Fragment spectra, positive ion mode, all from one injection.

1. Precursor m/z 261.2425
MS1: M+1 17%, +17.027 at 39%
57.0702 | 42 <C4H9+>
59.0495 | 100 <C3H7O+>
71.0859 | 30 <C5H11+ (C10H22O3 lost)>
85.1014 | 18 <C6H13+ (C9H20O3 lost)>
103.0758 | 32 <C5H11O2+ (C10H22O lost)>
112.8962 | 6
120.8452 | 4
176.9620 | 5
ID: Likely formula C15H32O3 ([M+H]+, ion C15H33O3+). Confidence 0.97. Retention time: 4.9 min. Energy setting: 35.
Ranked candidates for C15H32O3 [M+H]+: 1-[2-(2-methoxyethoxy)ethoxy]decane, CCCCCCCCCCOCCOCCOC (45%) | none of these (55%)

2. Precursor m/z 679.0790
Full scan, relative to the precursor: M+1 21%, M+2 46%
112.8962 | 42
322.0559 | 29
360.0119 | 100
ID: No confident match or formula. Retention time: 4.9 min. Energy setting: 35.

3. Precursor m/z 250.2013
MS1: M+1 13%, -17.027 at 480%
57.0338 | 100 <C3H5O+ (C9H23NO3 lost)>
59.0495 | 33 <C3H7O+ (C9H21NO3 lost)>
76.0959 | 4
115.0756 | 8 <C6H11O2+ (C6H17NO2 lost)>
122.8856 | 6
132.0939 | 5
137.1440 | 5
157.1227 | 11 <C9H17O2+ (C3H11NO2 lost)>
ID: Ion formula probably C12H28NO4+. Confidence 0.67. Retention time: 5.0 min. Energy setting: 35.

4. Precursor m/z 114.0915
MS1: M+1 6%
52.8928 | 1
55.0180 | 1 <C3H3O+ (C3H9N lost)>
55.0545 | 5 <C4H7+ (C2H5NO lost)>
57.0017 | 1
67.0148 | 1
67.0545 | 2 <C5H7+ (CH5NO lost)>
68.0497 | 1 <C4H6N+ (C2H6O lost)>
69.0702 | 13 <C5H9+ (CH3NO lost)>
71.0858 | 1 <C5H11+ (HNCO lost)>
72.0811 | 1 <C4H10N+ (C2H2O lost)>
79.0546 | 14 <C6H7+ (H2O + NH3 lost)>
81.0574 | 1
86.0967 | 2 <C5H12N+ (CO lost)>
87.9919 | 1
95.0495 | 1
96.0812 | 8 <C6H10N+ (H2O lost)>
97.0651 | 4 <C6H9O+ (NH3 lost)>
114.0918 | 100 <C6H12NO+ (precursor)>
ID: Composition C6H12NO+; not identified further. Confidence 1.00. Retention time: 5.0 min. Energy setting: 35.

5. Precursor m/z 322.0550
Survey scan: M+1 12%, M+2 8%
83.9004 | 1
89.0599 | 2 <C4H9O2+>
114.8934 | 1
126.0786 | 1
165.1122 | 1
190.0131 | 27 <C5H5KN5O+ (C5H8O4 lost)>
322.0558 | 100 <C10H13KN5O5+ (precursor)>
ID: Likely formula C10H13N5O5 ([M+K]+, ion C10H13KN5O5+). This ion alone may not settle the call. Confidence 0.91. Retention time: 5.0 min. Energy setting: 35.

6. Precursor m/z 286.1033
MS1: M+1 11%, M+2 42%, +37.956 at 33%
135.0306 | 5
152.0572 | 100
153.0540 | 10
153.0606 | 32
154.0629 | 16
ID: Unknown. Retention time: 4.9 min. Energy setting: 35.

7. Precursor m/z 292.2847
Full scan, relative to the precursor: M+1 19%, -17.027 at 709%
57.0702 | 45 <C4H9+>
59.0495 | 100 <C3H7O+>
71.0859 | 41 <C5H11+>
85.1016 | 43 <C6H13+>
117.0914 | 16 <C6H13O2+ (C10H25NO lost)>
135.1019 | 8 <C6H15O3+ (C10H23N lost)>
ID: Likely formula C16H34O3 ([M+NH4]+, ion C16H38NO3+). Confidence 0.95. Retention time: 4.9 min. Energy setting: 35.

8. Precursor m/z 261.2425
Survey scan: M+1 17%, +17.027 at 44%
57.0702 | 40 <C4H9+>
59.0495 | 100 <C3H7O+>
71.0859 | 27 <C5H11+ (C10H22O3 lost)>
74.0594 | 5
85.1016 | 25 <C6H13+ (C9H20O3 lost)>
103.0758 | 34 <C5H11O2+ (C10H22O lost)>
112.8962 | 52
153.1303 | 5
224.0049 | 5
ID: Likely formula C15H32O3 ([M+H]+, ion C15H33O3+). Likely class: Organooxygen compounds. Confidence 0.97. Retention time: 5.0 min. Energy setting: 35.
Ranked candidates for C15H32O3 [M+H]+: 1-[2-(2-methoxyethoxy)ethoxy]decane, CCCCCCCCCCOCCOCCOC (45%) | none of these (55%)

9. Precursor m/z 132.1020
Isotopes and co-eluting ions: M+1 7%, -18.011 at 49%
69.0702 | 16 <C5H9+ (CH5NO2 lost)>
86.0969 | 100 <C5H12N+ (CH2O2 lost)>
ID: Composition C6H14NO2+; not identified further. Likely class: Carboxylic acids and derivatives. Possibly formed in the source. Confidence 1.00. Retention time: 4.9 min. Energy setting: 35.

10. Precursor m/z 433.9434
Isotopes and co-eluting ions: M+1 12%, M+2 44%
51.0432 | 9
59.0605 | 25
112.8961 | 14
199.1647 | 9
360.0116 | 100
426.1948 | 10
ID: Not annotated. Retention time: 5.0 min. Energy setting: 35.

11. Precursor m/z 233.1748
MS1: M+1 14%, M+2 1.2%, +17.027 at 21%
54.9416 | 5
57.0338 | 100 <C3H5O+ (C9H20O3 lost)>
59.0495 | 36 <C3H7O+ (C9H18O3 lost)>
81.0701 | 6 <C6H9+ (C6H16O4 lost)>
92.0106 | 6
131.9825 | 6
145.9232 | 6
ID: Composition C12H25O4+; not identified further. Confidence 0.98. Retention time: 5.0 min. Energy setting: 35.
Ranked candidates: C=CCOCC(C)OCC(C)OCC(C)O as [M+H]+ (5%) | Tetrapropylene glycol, CC(O)COC(C)COC(C)COC(C)CO as [M+H-H2O]+ (5%) | none of these (90%)

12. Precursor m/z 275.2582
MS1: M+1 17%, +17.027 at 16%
57.0702 | 46 <C4H9+>
59.0495 | 100 <C3H7O+>
71.0859 | 44 <C5H11+>
85.1016 | 33 <C6H13+ (C10H22O3 lost)>
117.0913 | 5 <C6H13O2+ (C10H22O lost)>
ID: Likely formula C16H34O3 ([M+H]+, ion C16H35O3+). Confidence 0.99. Retention time: 5.0 min. Energy setting: 35.
Ranked candidates for C16H34O3 [M+H]+: 1-(1-decoxypropan-2-yloxy)propan-2-ol, CCCCCCCCCCOCC(C)OCC(C)O (11%) | CC(C)CCCC(C)CCOCC(C)OCC(C)O (in silico) (8%) | none of these (81%)

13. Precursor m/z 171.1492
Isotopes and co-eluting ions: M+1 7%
55.0545 | 44 <C4H7+ (C5H12N2O lost)>
72.0448 | 100 <C3H6NO+ (C6H13N lost)>
74.9626 | 20
82.9128 | 18
83.0857 | 25 <C6H11+ (C3H8N2O lost)>
89.0713 | 59 <C3H9N2O+ (C6H10 lost)>
121.8415 | 19
149.9792 | 22
149.9980 | 24
171.1496 | 68 <C9H19N2O+ (precursor)>
ID: Likely formula C9H18N2O ([M+H]+, ion C9H19N2O+). Confidence 0.95. Retention time: 4.9 min. Energy setting: 35.
Ranked candidates for C9H18N2O [M+H]+: 3-Cyclohexyl-1,1-dimethylurea, CN(C)C(=O)NC1CCCCC1 (25%) | none of these (75%)

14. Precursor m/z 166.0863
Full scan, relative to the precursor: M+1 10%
103.0546 | 24 <C8H7+ (CH5NO2 lost)>
120.0812 | 100 <C8H10N+ (CH2O2 lost)>
ID: Putatively Phenylalanine (C9H11NO2, [M+H]+): NC(Cc1ccccc1)C(=O)O No standard was run, so an isomer is possible. Retention time: 4.9 min. Energy setting: 35.

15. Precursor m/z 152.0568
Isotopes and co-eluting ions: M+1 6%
55.0295 | 3
80.0246 | 2
82.0404 | 4
93.0087 | 1
107.0356 | 2
109.0511 | 2 <C4H5N4+ (HNCO lost)>
110.0353 | 20 <C4H4N3O+ (CH2N2 lost)>
128.0459 | 10
134.0466 | 2 <C5H4N5+ (H2O lost)>
135.0306 | 18 <C5H3N4O+ (NH3 lost)>
136.0145 | 2
152.0572 | 100 <C5H6N5O+ (precursor)>
ID: [M+H]+, C5H5N5O, [nH]1c(N)nc2nc[nH]c2c1=O, guanine [level 2]. (Organoheterocyclic compounds / Imidazopyrimidines). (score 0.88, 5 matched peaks). Retention time: 5.0 min. Energy setting: 35.

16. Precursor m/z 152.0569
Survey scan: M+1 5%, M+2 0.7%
55.0293 | 4 <C2H3N2+ (C3H3N3O lost)>
80.0247 | 3 <C3H2N3+ (C2H4N2O lost)>
93.0088 | 2 <C4HN2O+ (CH5N3 lost)>
107.0356 | 3 <C4H3N4+ (CH3NO lost)>
109.0511 | 2 <C4H5N4+ (HNCO lost)>
110.0353 | 24 <C4H4N3O+ (CH2N2 lost)>
115.9938 | 3
120.0335 | 2
125.9282 | 2
128.0460 | 11
135.0306 | 22 <C5H3N4O+ (NH3 lost)>
152.0571 | 100 <C5H6N5O+ (precursor)>
ID: Composition C5H6N5O+; not identified further. Confidence 1.00. Retention time: 5.0 min. Energy setting: 35.

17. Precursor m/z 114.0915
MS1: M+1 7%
55.0180 | 2 <C3H3O+ (C3H9N lost)>
55.0545 | 5 <C4H7+ (C2H5NO lost)>
60.0514 | 1
67.0544 | 1 <C5H7+ (CH5NO lost)>
68.0498 | 1 <C4H6N+ (C2H6O lost)>
69.0703 | 12 <C5H9+ (CH3NO lost)>
70.0654 | 1 <C4H8N+ (C2H4O lost)>
72.0811 | 2 <C4H10N+ (C2H2O lost)>
77.0389 | 1
77.9857 | 1
79.0546 | 14 <C6H7+ (H2O + NH3 lost)>
89.9356 | 1
95.0494 | 1
96.0812 | 6 <C6H10N+ (H2O lost)>
97.0651 | 2 <C6H9O+ (NH3 lost)>
114.0918 | 100 <C6H12NO+ (precursor)>
ID: Composition C6H12NO+; not identified further. Confidence 1.00. Retention time: 4.9 min. Energy setting: 35.

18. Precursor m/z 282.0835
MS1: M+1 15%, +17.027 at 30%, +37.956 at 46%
78.9096 | 4
97.0289 | 6 <C5H5O2+ (C5H7N5O3 lost)>
134.0965 | 4
135.0304 | 7 <C5H3N4O+ (C5H9NO4 lost)>
149.9958 | 5
150.0056 | 4
152.0572 | 100 <C5H6N5O+ (C5H6O4 lost)>
166.1344 | 6
204.0905 | 5
ID: Likely formula C10H11N5O5 ([M+H]+, ion C10H12N5O5+). Confidence 0.86. Retention time: 5.0 min. Energy setting: 35.
Ranked candidates for C10H11N5O5 [M+H]+: N=C1N=C2C(=NCN2C(C=O)OC(C=O)CO)C(=O)N1 (10%) | Nc1nc2c(ncn2C2OC(C=O)C(O)C2O)c(=O)[nH]1 (8%) | none of these (82%)

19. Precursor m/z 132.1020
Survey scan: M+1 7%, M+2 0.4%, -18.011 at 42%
69.0702 | 24 <C5H9+ (CH5NO2 lost)>
86.0969 | 100 <C5H12N+ (CH2O2 lost)>
ID: Likely formula C6H13NO2 ([M+H]+, ion C6H14NO2+). Likely class: Carboxylic acids and derivatives. Confidence 0.99. Retention time: 5.0 min. Energy setting: 35.
Ranked candidates for C6H13NO2 [M+H]+: Isoleucine, CCC(C)C(N)C(=O)O (22%) | Norleucine, CCCCC(N)C(=O)O (7%) | none of these (71%)

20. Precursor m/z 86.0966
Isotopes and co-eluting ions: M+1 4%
56.0497 | 40 <C3H6N+ (C2H6 lost)>
57.0576 | 43
69.0701 | 58 <C5H9+ (NH3 lost)>
86.0968 | 100 <C5H12N+ (precursor)>
ID: Likely formula C5H11N ([M+H]+, ion C5H12N+). Confidence 0.91. Retention time: 4.9 min. Energy setting: 35.
Ranked candidates for C5H11N [M+H]+: pentan-2-imine, CCCC(C)=N (6%) | 2-methylbutan-1-imine, CCC(C)C=N (6%) | none of these (88%)

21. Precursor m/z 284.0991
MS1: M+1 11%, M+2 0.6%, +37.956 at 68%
152.0573 | 100 <C5H6N5O+ (C5H8O4 lost)>
153.0412 | 6 <C5H5N4O2+ (C5H9NO3 lost)>
ID: Likely formula C10H13N5O5 ([M+H]+, ion C10H14N5O5+). Likely class: Purine nucleosides. Confidence 1.00. Retention time: 5.0 min. Energy setting: 35.
Ranked candidates for C10H13N5O5 [M+H]+: Guanosine, Nc1nc2c(ncn2C2OC(CO)C(O)C2O)c(=O)[nH]1 (43%) | none of these (57%)

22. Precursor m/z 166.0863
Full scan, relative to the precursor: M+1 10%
93.0701 | 5 <C7H9+ (C2H3NO2 lost)>
103.0547 | 24 <C8H7+ (CH5NO2 lost)>
120.0812 | 100 <C8H10N+ phenylalanine immonium>
122.0967 | 9 <C8H12N+ (CO2 lost)>
ID: Phenylalanine, NC(Cc1ccccc1)C(=O)O; C9H11NO2, [M+H]+. No standard was run. Likely class: Carboxylic acids and derivatives. Confidence 0.94. Retention time: 5.0 min. Energy setting: 35.
Ranked candidates for C9H11NO2 [M+H]+: Phenylalanine, NC(Cc1ccccc1)C(=O)O (94%) | none of these (6%)

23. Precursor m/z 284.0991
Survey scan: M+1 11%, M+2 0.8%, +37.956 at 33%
135.0307 | 4 <C5H3N4O+ (C5H11NO4 lost)>
152.0573 | 100 <C5H6N5O+ (C5H8O4 lost)>
153.0413 | 6 <C5H5N4O2+ (C5H9NO3 lost)>
ID: Likely formula C10H13N5O5 ([M+H]+, ion C10H14N5O5+). Likely class: Purine nucleosides. Confidence 1.00. Retention time: 4.9 min. Energy setting: 35.
Ranked candidates for C10H13N5O5 [M+H]+: Guanosine, Nc1nc2c(ncn2C2OC(CO)C(O)C2O)c(=O)[nH]1 (43%) | none of these (57%)

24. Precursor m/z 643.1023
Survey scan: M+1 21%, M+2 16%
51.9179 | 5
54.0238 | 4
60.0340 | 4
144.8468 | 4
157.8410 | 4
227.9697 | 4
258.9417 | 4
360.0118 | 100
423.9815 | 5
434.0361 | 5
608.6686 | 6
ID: Not annotated. Retention time: 5.0 min. Energy setting: 35.

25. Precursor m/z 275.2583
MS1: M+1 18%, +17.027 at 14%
57.0702 | 47 <C4H9+>
59.0495 | 100 <C3H7O+>
71.0859 | 45 <C5H11+>
85.1016 | 31 <C6H13+ (C10H22O3 lost)>
117.0913 | 5 <C6H13O2+ (C10H22O lost)>
ID: Likely formula C16H34O3 ([M+H]+, ion C16H35O3+). Confidence 0.99. Retention time: 4.9 min. Energy setting: 35.
Ranked candidates for C16H34O3 [M+H]+: 1-(1-decoxypropan-2-yloxy)propan-2-ol, CCCCCCCCCCOCC(C)OCC(C)O (11%) | CC(C)CCCC(C)CCOCC(C)OCC(C)O (in silico) (8%) | none of these (81%)

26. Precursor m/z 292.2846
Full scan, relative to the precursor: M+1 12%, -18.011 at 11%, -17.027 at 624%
57.0702 | 41 <C4H9+>
59.0495 | 100 <C3H7O+>
71.0859 | 49 <C5H11+>
85.1016 | 42 <C6H13+>
117.0916 | 15 <C6H13O2+ (C10H25NO lost)>
135.1017 | 7 <C6H15O3+ (C10H23N lost)>
ID: Likely formula C16H34O3 ([M+NH4]+, ion C16H38NO3+). Confidence 0.95. Retention time: 5.0 min. Energy setting: 35.

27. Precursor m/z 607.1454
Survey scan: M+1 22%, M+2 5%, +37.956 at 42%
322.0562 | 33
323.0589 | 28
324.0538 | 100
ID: Unassigned. Retention time: 4.9 min. Energy setting: 35.

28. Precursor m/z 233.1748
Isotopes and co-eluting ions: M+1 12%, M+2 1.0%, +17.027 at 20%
57.0338 | 100 <C3H5O+ (C9H20O3 lost)>
59.0495 | 32 <C3H7O+ (C9H18O3 lost)>
65.9107 | 5
78.9140 | 5
86.9751 | 5
ID: Composition C12H25O4+; not identified further. Confidence 0.97. Retention time: 4.9 min. Energy setting: 35.
Ranked candidates: CC=COCC(C)OCC(C)OCC(C)O as [M+H]+ (5%) | Tetrapropylene glycol, CC(O)COC(C)COC(C)COC(C)CO as [M+H-H2O]+ (5%) | CC=COC(C)COCC(C)OCC(C)O as [M+H]+ (in silico) (4%) | none of these (86%)

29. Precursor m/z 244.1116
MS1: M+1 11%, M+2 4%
72.0812 | 6 <C4H10N+ (C6H8N2O2S lost)>
99.0921 | 100 <C5H11N2+ (C5H7NO2S lost)>
100.0220 | 21 <C4H6NS+ (C6H12N2O2 lost)>
102.0376 | 8 <C4H8NS+ (C6H10N2O2 lost)>
105.0009 | 6 <C3H5O2S+ (C7H13N3 lost)>
112.8963 | 5
146.0275 | 45 <C5H8NO2S+ (C5H10N2 lost)>
200.1223 | 7 <C9H18N3S+ (CO2 lost)>
244.1122 | 68 <C10H18N3O2S+ (precursor)>
ID: Ion formula probably C10H18N3O2S+. Confidence 0.81. Retention time: 5.0 min. Energy setting: 35.

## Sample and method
Organism: Vibrio cholerae
Instrument: Thermo Fusion Orbitrap
Material: bacterial cells
Strain: N16961 background
Method: hilic pos
Dataset: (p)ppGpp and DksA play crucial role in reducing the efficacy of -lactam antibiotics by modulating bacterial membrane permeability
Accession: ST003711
